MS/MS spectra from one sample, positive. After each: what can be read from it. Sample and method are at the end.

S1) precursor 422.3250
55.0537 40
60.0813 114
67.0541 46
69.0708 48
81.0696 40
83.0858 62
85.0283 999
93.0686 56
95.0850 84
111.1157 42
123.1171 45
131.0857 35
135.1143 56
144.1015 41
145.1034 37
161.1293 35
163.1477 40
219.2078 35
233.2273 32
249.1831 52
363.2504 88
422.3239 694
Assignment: Fragments are those of a acylcarnitine. Mass fits CAR 18:3, C25H43NO4, as [M+H]+.
Peak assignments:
m/z 422.3239 C25H44NO4+ precursor
m/z 163.1477 C12H19+
m/z 144.1015 C7H14NO2+
m/z 123.1171 C9H15+
m/z 111.1157 C8H15+
m/z 95.0850 C7H11+
m/z 85.0283 C4H5O2+
m/z 83.0858 C6H11+
m/z 81.0696 C6H9+
m/z 67.0541 C5H7+
m/z 60.0813 C3H10N+
m/z 55.0537 C4H7+

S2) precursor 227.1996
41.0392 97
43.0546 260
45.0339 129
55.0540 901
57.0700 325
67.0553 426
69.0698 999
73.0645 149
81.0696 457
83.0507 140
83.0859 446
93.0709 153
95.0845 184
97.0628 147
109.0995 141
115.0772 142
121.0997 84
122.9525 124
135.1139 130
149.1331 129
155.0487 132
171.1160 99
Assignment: The ion is C14H27O2+. Likely class: Fatty Acyls. Confidence 1.00.
Peak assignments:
m/z 149.1331 C11H17+
m/z 95.0845 C7H11+
m/z 83.0859 C6H11+
m/z 81.0696 C6H9+
m/z 73.0645 C4H9O+
m/z 69.0698 C5H9+
m/z 57.0700 C4H9+
m/z 55.0540 C4H7+
m/z 45.0339 C2H5O+
m/z 43.0546 C3H7+
m/z 41.0392 C3H5+

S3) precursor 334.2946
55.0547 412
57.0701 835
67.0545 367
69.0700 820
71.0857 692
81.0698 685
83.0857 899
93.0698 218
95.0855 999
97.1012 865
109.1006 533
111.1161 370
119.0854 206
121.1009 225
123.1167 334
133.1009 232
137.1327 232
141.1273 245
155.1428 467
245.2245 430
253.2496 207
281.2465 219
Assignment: Tentative: 9,10-Dihydroxystearic acid (C18H36O4, [M+NH4]+), CCCCCCCCC(O)C(O)CCCCCCCC(=O)O, or a close isomer. In shorthand, FA 18:0;O2. Chain isomers are possible. Belongs to Lipids and lipid-like molecules / Fatty Acyls.
Peak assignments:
m/z 281.2465 C18H33O2+
m/z 109.1006 C8H13+
m/z 97.1012 C7H13+
m/z 95.0855 C7H11+
m/z 83.0857 C6H11+
m/z 81.0698 C6H9+
m/z 71.0857 C5H11+
m/z 69.0700 C5H9+
m/z 67.0545 C5H7+
m/z 57.0701 C4H9+
m/z 55.0547 C4H7+

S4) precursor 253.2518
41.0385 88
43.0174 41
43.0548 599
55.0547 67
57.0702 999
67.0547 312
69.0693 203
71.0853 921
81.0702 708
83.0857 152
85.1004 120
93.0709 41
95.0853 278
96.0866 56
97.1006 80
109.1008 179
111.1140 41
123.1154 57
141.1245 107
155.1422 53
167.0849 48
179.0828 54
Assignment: The ion is C17H33O+. Confidence 1.00.
Peak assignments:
m/z 155.1422 C10H19O+
m/z 109.1008 C8H13+
m/z 97.1006 C7H13+
m/z 95.0853 C7H11+
m/z 85.1004 C6H13+
m/z 83.0857 C6H11+
m/z 81.0702 C6H9+
m/z 71.0853 C5H11+
m/z 69.0693 C5H9+
m/z 67.0547 C5H7+
m/z 57.0702 C4H9+
m/z 55.0547 C4H7+
m/z 43.0548 C3H7+
m/z 43.0174 C2H3O+
m/z 41.0385 C3H5+

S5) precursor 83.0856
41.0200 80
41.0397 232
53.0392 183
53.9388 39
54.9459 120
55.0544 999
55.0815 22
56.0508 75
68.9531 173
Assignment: The ion is C6H11+. Confidence 0.94.
Peak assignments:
m/z 55.0544 C4H7+
m/z 53.0392 C4H5+

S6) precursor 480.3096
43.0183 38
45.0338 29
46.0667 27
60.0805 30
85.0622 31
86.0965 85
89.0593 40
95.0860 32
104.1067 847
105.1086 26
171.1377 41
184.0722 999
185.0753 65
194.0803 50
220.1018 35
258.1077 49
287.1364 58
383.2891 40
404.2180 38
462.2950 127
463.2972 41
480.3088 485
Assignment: lysophosphatidylcholine; LPC 15:1; C23H46NO7P; [M+H]+. The chain is known only by its carbons and double bonds.
Peak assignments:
m/z 480.3088 C23H47NO7P+ precursor
m/z 462.2950 C23H45NO6P+
m/z 194.0803 C10H12NO3+
m/z 184.0722 C5H15NO4P+
m/z 171.1377 C10H19O2+
m/z 104.1067 C5H14NO+
m/z 89.0593 C4H9O2+
m/z 86.0965 C5H12N+

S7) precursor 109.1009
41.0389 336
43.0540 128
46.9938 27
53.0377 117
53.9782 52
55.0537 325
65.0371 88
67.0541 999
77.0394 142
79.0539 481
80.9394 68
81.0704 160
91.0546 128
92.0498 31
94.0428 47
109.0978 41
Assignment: The ion is C8H13+. Confidence 0.99.
Peak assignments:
m/z 81.0704 C6H9+
m/z 79.0539 C6H7+
m/z 67.0541 C5H7+
m/z 55.0537 C4H7+
m/z 53.0377 C4H5+
m/z 43.0540 C3H7+
m/z 41.0389 C3H5+

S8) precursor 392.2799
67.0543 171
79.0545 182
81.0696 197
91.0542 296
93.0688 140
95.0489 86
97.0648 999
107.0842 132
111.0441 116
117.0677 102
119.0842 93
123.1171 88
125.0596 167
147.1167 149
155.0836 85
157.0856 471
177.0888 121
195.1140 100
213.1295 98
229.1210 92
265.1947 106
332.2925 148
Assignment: The ion is C23H38NO4+. Confidence 0.91.
Peak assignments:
m/z 265.1947 C20H25+
m/z 157.0856 C8H13O3+
m/z 147.1167 C11H15+
m/z 125.0596 C7H9O2+
m/z 123.1171 C9H15+
m/z 111.0441 C6H7O2+
m/z 97.0648 C6H9O+
m/z 95.0489 C6H7O+
m/z 93.0688 C7H9+
m/z 91.0542 C7H7+
m/z 81.0696 C6H9+
m/z 79.0545 C6H7+
m/z 67.0543 C5H7+

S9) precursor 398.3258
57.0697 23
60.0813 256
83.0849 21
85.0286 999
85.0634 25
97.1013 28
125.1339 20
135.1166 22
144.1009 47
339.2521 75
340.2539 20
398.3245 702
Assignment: CAR 16:1, C23H43NO4, [M+H]+; acylcarnitine by its class-specific fragments. Double-bond position and branching are not determined.
Peak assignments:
m/z 398.3245 C23H44NO4+ precursor
m/z 339.2521 C20H35O4+
m/z 144.1009 C7H14NO2+
m/z 85.0286 C4H5O2+
m/z 60.0813 C3H10N+

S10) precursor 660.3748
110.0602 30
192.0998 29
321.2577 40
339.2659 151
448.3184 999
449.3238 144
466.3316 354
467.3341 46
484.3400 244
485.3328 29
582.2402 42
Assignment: Ion C36H54NO10+, likely [M+H]+ of C36H53NO10; structure open. Likely class: Steroids and steroid derivatives. Confidence 0.91.
Peak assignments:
m/z 484.3400 C30H46NO4+
m/z 466.3316 C30H44NO3+
m/z 448.3184 C30H42NO2+

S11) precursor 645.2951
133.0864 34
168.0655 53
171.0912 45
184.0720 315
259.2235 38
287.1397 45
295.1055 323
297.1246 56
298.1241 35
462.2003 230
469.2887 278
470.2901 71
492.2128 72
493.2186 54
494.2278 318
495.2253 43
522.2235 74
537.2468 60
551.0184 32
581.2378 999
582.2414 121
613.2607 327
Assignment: No annotation.

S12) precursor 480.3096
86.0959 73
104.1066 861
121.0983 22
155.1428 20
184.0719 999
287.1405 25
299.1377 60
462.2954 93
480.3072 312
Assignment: Lipid: LPC 15:1 (C23H46NO7P, [M+H]+).
Peak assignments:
m/z 480.3072 C23H47NO7P+ precursor
m/z 462.2954 C23H45NO6P+
m/z 184.0719 C5H15NO4P+
m/z 104.1066 C5H14NO+
m/z 86.0959 C5H12N+

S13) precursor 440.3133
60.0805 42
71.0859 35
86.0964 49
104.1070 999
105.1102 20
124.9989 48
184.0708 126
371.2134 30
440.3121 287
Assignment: Ion C21H47NO6P+, likely [M+H]+ of C21H46NO6P; structure open. Likely class: Glycerophospholipids. Confidence 0.96.
Peak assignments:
m/z 440.3121 C21H47NO6P+ precursor
m/z 124.9989 C2H6O4P+
m/z 104.1070 C5H14NO+
m/z 86.0964 C5H12N+
m/z 60.0805 C3H10N+

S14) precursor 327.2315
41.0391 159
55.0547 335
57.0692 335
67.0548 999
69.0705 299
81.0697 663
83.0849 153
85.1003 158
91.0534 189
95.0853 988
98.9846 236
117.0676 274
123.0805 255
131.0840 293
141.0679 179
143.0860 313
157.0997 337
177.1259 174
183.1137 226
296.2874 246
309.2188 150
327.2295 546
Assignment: The ion is C22H31O2+. Confidence 0.98.
Peak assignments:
m/z 327.2295 C22H31O2+ precursor
m/z 143.0860 C11H11+
m/z 123.0805 C8H11O+
m/z 95.0853 C7H11+
m/z 91.0534 C7H7+
m/z 85.1003 C6H13+
m/z 83.0849 C6H11+
m/z 81.0697 C6H9+
m/z 69.0705 C5H9+
m/z 67.0548 C5H7+
m/z 57.0692 C4H9+
m/z 55.0547 C4H7+
m/z 41.0391 C3H5+

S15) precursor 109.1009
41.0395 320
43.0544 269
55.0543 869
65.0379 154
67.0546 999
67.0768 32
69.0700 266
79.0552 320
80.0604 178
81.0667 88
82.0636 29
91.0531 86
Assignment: The ion is C8H13+. Confidence 0.99.
Peak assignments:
m/z 69.0700 C5H9+
m/z 67.0546 C5H7+
m/z 65.0379 C5H5+
m/z 55.0543 C4H7+
m/z 43.0544 C3H7+

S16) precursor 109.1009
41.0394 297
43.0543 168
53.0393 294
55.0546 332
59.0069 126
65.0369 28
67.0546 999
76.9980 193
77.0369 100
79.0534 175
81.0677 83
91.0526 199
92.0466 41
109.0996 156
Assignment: The ion is C8H13+. Possibly formed in the source. Confidence 0.94.
Peak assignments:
m/z 79.0534 C6H7+
m/z 67.0546 C5H7+
m/z 55.0546 C4H7+
m/z 53.0393 C4H5+
m/z 43.0543 C3H7+
m/z 41.0394 C3H5+

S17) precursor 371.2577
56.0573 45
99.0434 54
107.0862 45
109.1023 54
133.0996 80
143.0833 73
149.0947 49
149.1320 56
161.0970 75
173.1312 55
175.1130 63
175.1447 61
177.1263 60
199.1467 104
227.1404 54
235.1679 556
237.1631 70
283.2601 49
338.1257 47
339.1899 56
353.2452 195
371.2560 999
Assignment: The ion is C24H35O3+. Confidence 1.00.
Peak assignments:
m/z 371.2560 C24H35O3+ precursor
m/z 237.1631 C18H21+
m/z 235.1679 C15H23O2+
m/z 199.1467 C15H19+
m/z 177.1263 C12H17O+
m/z 173.1312 C13H17+
m/z 149.1320 C11H17+
m/z 107.0862 C8H11+
m/z 99.0434 C5H7O2+

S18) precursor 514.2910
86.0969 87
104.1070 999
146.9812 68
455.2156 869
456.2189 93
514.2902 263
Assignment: Lipid LPC 16:2 (C24H46NO7P, [M+Na]+); chains and positions are not fixed. Confidence 0.97.
Peak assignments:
m/z 514.2902 C24H46NNaO7P+ precursor
m/z 455.2156 C21H37NaO7P+
m/z 146.9812 C2H5NaO4P+
m/z 104.1070 C5H14NO+
m/z 86.0969 C5H12N+

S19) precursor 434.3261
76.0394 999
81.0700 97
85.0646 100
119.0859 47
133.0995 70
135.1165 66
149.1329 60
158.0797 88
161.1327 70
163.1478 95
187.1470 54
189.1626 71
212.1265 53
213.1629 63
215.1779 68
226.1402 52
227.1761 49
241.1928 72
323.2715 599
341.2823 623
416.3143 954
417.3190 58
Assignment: Tentative: Glycolithocholic acid (C26H43NO4, [M+H]+), CC(CCC(=O)NCC(=O)O)C1CCC2C3CCC4CC(O)CCC4(C)C3CCC12C, or a close isomer. Belongs to Lipids and lipid-like molecules > Steroids and steroid derivatives.
Peak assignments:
m/z 416.3143 C26H42NO3+
m/z 341.2823 C24H37O+
m/z 323.2715 C24H35+
m/z 213.1629 C16H21+
m/z 189.1626 C14H21+
m/z 187.1470 C14H19+
m/z 163.1478 C12H19+
m/z 161.1327 C12H17+
m/z 149.1329 C11H17+
m/z 135.1165 C10H15+
m/z 119.0859 C9H11+
m/z 85.0646 C5H9O+
m/z 81.0700 C6H9+
m/z 76.0394 C2H6NO2+

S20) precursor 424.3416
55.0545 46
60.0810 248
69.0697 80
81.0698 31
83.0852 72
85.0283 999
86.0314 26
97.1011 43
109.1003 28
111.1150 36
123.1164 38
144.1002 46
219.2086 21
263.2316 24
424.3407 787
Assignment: The ion is C25H46NO4+. Confidence 1.00.
Peak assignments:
m/z 424.3407 C25H46NO4+ precursor
m/z 97.1011 C7H13+
m/z 85.0283 C4H5O2+
m/z 83.0852 C6H11+
m/z 69.0697 C5H9+
m/z 60.0810 C3H10N+
m/z 55.0545 C4H7+

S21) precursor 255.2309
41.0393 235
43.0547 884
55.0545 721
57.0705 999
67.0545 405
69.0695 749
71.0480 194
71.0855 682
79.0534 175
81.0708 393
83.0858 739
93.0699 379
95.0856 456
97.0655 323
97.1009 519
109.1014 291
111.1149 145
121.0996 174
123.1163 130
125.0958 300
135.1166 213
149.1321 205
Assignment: The ion is C16H31O2+. Likely class: Fatty Acyls. Confidence 1.00.
Peak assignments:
m/z 135.1166 C10H15+
m/z 125.0958 C8H13O+
m/z 123.1163 C9H15+
m/z 109.1014 C8H13+
m/z 97.1009 C7H13+
m/z 97.0655 C6H9O+
m/z 95.0856 C7H11+
m/z 93.0699 C7H9+
m/z 83.0858 C6H11+
m/z 79.0534 C6H7+
m/z 71.0855 C5H11+
m/z 71.0480 C4H7O+
m/z 69.0695 C5H9+
m/z 67.0545 C5H7+
m/z 57.0705 C4H9+
m/z 55.0545 C4H7+
m/z 43.0547 C3H7+
m/z 41.0393 C3H5+

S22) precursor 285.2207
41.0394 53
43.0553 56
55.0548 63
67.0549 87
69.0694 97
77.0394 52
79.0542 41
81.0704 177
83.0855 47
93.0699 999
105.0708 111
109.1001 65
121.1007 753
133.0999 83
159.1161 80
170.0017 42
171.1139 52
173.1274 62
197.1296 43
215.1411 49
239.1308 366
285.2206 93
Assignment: The ion is C20H29O+. Likely class: Prenol lipids. Confidence 0.98.
Candidates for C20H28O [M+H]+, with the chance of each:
0.15 11-cis retro-gamma-retinal, C=C1CCCC(C)(C)C1=CCC(C)=CC=CC(C)=CC=O
0.09 3,4-didehydro retinol, CC(C=CC1=C(C)C=CCC1(C)C)=CC=CC(C)=CCO
0.76 not listed
Peak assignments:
m/z 285.2206 C20H29O+ precursor
m/z 159.1161 C12H15+
m/z 133.0999 C10H13+
m/z 121.1007 C9H13+
m/z 109.1001 C8H13+
m/z 93.0699 C7H9+
m/z 83.0855 C6H11+
m/z 81.0704 C6H9+
m/z 79.0542 C6H7+
m/z 69.0694 C5H9+
m/z 67.0549 C5H7+
m/z 55.0548 C4H7+
m/z 41.0394 C3H5+

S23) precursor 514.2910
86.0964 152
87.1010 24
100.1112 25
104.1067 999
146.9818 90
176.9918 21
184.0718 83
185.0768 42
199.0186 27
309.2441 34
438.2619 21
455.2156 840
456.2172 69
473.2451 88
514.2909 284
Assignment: Lipid LPC 16:2 (C24H46NO7P, [M+Na]+); chains and positions are not fixed. Confidence 0.95.
Peak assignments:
m/z 514.2909 C24H46NNaO7P+ precursor
m/z 455.2156 C21H37NaO7P+
m/z 146.9818 C2H5NaO4P+
m/z 104.1067 C5H14NO+
m/z 86.0964 C5H12N+

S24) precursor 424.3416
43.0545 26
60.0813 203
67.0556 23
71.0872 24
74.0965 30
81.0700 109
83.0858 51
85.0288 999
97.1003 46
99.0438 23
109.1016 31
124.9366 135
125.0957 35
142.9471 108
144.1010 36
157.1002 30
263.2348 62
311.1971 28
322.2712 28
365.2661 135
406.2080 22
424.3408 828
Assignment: Level 3: CAR 18:2 | C25H45NO4 | [M+H]+. The chain is known only by its carbons and double bonds.
Peak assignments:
m/z 424.3408 C25H46NO4+ precursor
m/z 97.1003 C7H13+
m/z 85.0288 C4H5O2+
m/z 83.0858 C6H11+
m/z 81.0700 C6H9+
m/z 60.0813 C3H10N+

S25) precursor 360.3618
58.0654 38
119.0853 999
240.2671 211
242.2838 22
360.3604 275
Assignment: The ion is C25H46N+. Likely class: Benzene and substituted derivatives. Confidence 1.00.
Peak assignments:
m/z 360.3604 C25H46N+ precursor
m/z 240.2671 C16H34N+
m/z 119.0853 C9H11+

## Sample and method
Organism: Homo sapiens
Instrument: 6545 Q-TOF LC/MS
Study: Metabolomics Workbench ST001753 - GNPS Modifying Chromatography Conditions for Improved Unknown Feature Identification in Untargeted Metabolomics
Keywords: GNPS
